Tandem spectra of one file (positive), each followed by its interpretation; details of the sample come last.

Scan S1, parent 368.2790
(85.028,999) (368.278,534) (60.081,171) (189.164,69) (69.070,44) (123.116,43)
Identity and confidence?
Fragments are those of a acylcarnitine. Mass fits CAR 14:2, C21H37NO4, as [M+H]+. RT 30.4 min.
Assigned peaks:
- 368.278 = C21H38NO4+ precursor
- 189.164 = C14H21+ (loss of C7H17NO4)
- 123.116 = C9H15+
- 85.028 = C4H5O2+
- 69.070 = C5H9+
- 60.081 = C3H10N+

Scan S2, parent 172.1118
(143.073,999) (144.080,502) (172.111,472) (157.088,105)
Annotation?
C12H14N+; most likely C12H13N as [M+H]+. No structure assigned. (p = 0.95). RT 30.4 min.
Assigned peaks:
- 172.111 = C12H14N+ precursor
- 144.080 = C10H10N+ (loss of C2H4)
Structure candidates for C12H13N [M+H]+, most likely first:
- 0.15 CCc1c[nH]cc1-c1ccccc1 (in silico)
- 0.14 N-ethylnaphthalen-1-amine, CCNc1cccc2ccccc12
- 0.09 N-ethylnaphthalen-2-amine, CCNc1ccc2ccccc2c1
- 0.62 other

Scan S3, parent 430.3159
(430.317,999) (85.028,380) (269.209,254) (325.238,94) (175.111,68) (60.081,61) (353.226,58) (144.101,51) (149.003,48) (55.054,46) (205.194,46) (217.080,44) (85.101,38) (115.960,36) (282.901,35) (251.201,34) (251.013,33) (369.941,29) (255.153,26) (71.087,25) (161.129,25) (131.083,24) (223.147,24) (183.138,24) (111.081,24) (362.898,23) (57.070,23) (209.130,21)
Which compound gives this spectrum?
Lipid: CAR 16:1;O2 (C23H43NO6, [M+H]+). RT 30.3 min.
Assigned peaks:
- 430.317 = C23H44NO6+ precursor
- 325.238 = C19H33O4+ (loss of C4H11NO2)
- 269.209 = C16H29O3+ (loss of C7H15NO3)
- 251.201 = C16H27O2+ (loss of C7H17NO4)
- 223.147 = C17H19+
- 205.194 = C15H25+
- 183.138 = C11H19O2+
- 175.111 = C12H15O+
- 144.101 = C7H14NO2+
- 111.081 = C7H11O+
- 85.101 = C6H13+
- 85.028 = C4H5O2+
- 71.087 = C5H11+
- 60.081 = C3H10N+
- 57.070 = C4H9+
- 55.054 = C4H7+

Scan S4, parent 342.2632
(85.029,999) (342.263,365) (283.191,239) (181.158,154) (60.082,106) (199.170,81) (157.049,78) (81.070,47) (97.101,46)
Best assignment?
[M+H]+ of CAR 12:1, C19H35NO4 (rule-based lipid annotation). RT 28.7 min.
Assigned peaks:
- 342.263 = C19H36NO4+ precursor
- 283.191 = C16H27O4+ (loss of C3H9N)
- 199.170 = C12H23O2+ (loss of C7H13NO2)
- 181.158 = C12H21O+ (loss of C7H15NO3)
- 157.049 = C7H9O4+ (loss of C12H27N)
- 97.101 = C7H13+
- 85.029 = C4H5O2+
- 81.070 = C6H9+
- 60.082 = C3H10N+

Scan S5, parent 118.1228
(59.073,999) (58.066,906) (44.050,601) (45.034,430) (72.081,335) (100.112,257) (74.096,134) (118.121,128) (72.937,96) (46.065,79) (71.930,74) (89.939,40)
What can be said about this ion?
The ion is C6H16NO+. (p = 1.00). RT 28.1 min.
Assigned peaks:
- 118.121 = C6H16NO+ precursor
- 100.112 = C6H14N+ (loss of H2O)
- 74.096 = C4H12N+ (loss of C2H4O)
- 72.081 = C4H10N+ (loss of C2H6O)
- 58.066 = C3H8N+ (loss of C3H8O)
- 46.065 = C2H8N+ (loss of C4H8O)
- 45.034 = C2H5O+ (loss of C4H11N)
- 44.050 = C2H6N+ (loss of C4H10O)

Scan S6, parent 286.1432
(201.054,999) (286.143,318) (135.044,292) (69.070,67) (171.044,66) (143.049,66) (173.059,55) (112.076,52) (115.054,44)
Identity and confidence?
Piperine, C17H19NO3, [M+H]+, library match (level 2). SMILES C1CCCN(C(=O)C=CC=Cc2ccc3c(c2)OCO3)C1. RT 29.8 min.
Assigned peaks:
- 286.143 = C17H20NO3+ precursor
- 201.054 = C12H9O3+ (piece *C(=O)C=CC=Cc1ccc2c(c1)OCO2)
- 173.059 = C11H9O2+ (piece *C=CC=Cc1ccc2c(c1)OCO2)
- 171.044 = C11H7O2+ (loss of C6H13NO)
- 143.049 = C10H7O+ (loss of C7H13NO2)
- 135.044 = C8H7O2+ (loss of C9H13NO)
- 115.054 = C9H7+ (loss of C8H13NO3)
- 112.076 = C6H10NO+ (piece *C(=O)N1CCCCC1)
- 69.070 = C5H9+

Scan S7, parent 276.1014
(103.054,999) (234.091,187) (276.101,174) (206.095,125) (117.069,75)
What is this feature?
C18H15NO3, seen as [M+H-H2O]+; assigned to oxaprozin, O=C(O)CCc1nc(-c2ccccc2)c(-c2ccccc2)o1. (p = 0.91). RT 30.3 min.
Assigned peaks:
- 276.101 = C18H14NO2+ precursor
- 234.091 = C16H12NO+ (loss of C2H2O)
- 206.095 = C15H12N+ (loss of C3H2O2)
- 117.069 = C9H9+ (loss of C9H5NO2)
- 103.054 = C8H7+ (loss of C10H7NO2)
Structure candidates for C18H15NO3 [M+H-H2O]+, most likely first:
- 0.91 oxaprozin, O=C(O)CCc1nc(-c2ccccc2)c(-c2ccccc2)o1
- 0.09 other

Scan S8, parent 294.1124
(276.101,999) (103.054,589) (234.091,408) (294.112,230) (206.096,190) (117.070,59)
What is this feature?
oxaprozin, C18H15NO3, [M+H]+, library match (level 2). SMILES O=C(O)CCc1nc(-c2ccccc2)c(-c2ccccc2)o1. RT 30.3 min.
Assigned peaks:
- 294.112 = C18H16NO3+ precursor
- 276.101 = C18H14NO2+ (loss of H2O)
- 234.091 = C16H12NO+ (piece *Cc1nc(-c2ccccc2)c(-c2ccccc2)o1)
- 206.096 = C15H12N+ (loss of C3H4O3)
- 117.070 = C9H9+ (loss of C9H7NO3)
- 103.054 = C8H7+ (loss of C10H9NO3)

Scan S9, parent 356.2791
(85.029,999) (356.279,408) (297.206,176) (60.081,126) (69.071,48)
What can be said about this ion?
Level 3: CAR 13:1 | C20H37NO4 | [M+H]+. RT 30.5 min.
Assigned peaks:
- 356.279 = C20H38NO4+ precursor
- 297.206 = C17H29O4+ (loss of C3H9N)
- 85.029 = C4H5O2+
- 69.071 = C5H9+
- 60.081 = C3H10N+

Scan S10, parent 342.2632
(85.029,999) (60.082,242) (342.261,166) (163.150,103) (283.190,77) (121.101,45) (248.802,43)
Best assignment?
Level 3: CAR 12:1 | C19H35NO4 | [M+H]+. RT 28.2 min.
Assigned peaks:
- 342.261 = C19H36NO4+ precursor
- 283.190 = C16H27O4+ (loss of C3H9N)
- 121.101 = C9H13+
- 85.029 = C4H5O2+
- 60.082 = C3H10N+

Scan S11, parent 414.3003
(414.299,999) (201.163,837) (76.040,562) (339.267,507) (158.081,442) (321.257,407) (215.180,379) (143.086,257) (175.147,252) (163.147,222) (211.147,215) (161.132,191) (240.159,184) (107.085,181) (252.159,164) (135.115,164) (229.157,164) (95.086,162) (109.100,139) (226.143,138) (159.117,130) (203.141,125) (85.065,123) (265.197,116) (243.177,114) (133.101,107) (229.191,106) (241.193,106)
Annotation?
The ion is C26H40NO3+. (p = 1.00). RT 30.1 min.
Assigned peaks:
- 414.299 = C26H40NO3+ precursor
- 339.267 = C24H35O+ (loss of C2H5NO2)
- 321.257 = C24H33+ (loss of C2H7NO3)
- 252.159 = C14H22NO3+ (loss of C12H18)
- 241.193 = C18H25+ (loss of C8H15NO3)
- 240.159 = C13H22NO3+ (loss of C13H18)
- 229.157 = C16H21O+ (loss of C10H19NO2)
- 226.143 = C12H20NO3+ (loss of C14H20)
- 215.180 = C16H23+ (loss of C10H17NO3)
- 211.147 = C16H19+
- 203.141 = C14H19O+
- 201.163 = C15H21+
- 175.147 = C13H19+
- 163.147 = C12H19+
- 161.132 = C12H17+
- 159.117 = C12H15+
- 158.081 = C7H12NO3+
- 143.086 = C11H11+
- 133.101 = C10H13+
- 109.100 = C8H13+
- 107.085 = C8H11+
- 95.086 = C7H11+
- 85.065 = C5H9O+
- 76.040 = C2H6NO2+

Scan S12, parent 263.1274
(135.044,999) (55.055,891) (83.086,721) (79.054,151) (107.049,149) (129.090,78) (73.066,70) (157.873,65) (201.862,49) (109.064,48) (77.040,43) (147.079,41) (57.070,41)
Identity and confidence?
The ion is C15H19O4+. (p = 1.00). RT 29.6 min.
Assigned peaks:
- 147.079 = C10H11O+ (loss of C5H8O3)
- 135.044 = C8H7O2+ (loss of C7H12O2)
- 129.090 = C7H13O2+ (loss of C8H6O2)
- 109.064 = C7H9O+ (loss of C8H10O3)
- 107.049 = C7H7O+ (loss of C8H12O3)
- 83.086 = C6H11+ (loss of C9H8O4)
- 79.054 = C6H7+ (loss of C9H12O4)
- 57.070 = C4H9+
- 55.055 = C4H7+
Structure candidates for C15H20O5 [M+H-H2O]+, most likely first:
- 0.30 3-(4-carboxy-4-methylpentoxy)-4-methylbenzoic acid, Cc1ccc(C(=O)O)cc1OCCCC(C)(C)C(=O)O
- 0.70 other

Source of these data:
Organism or sample type: Homo sapiens
Mass spectrometer: 6545 Q-TOF LC/MS
Data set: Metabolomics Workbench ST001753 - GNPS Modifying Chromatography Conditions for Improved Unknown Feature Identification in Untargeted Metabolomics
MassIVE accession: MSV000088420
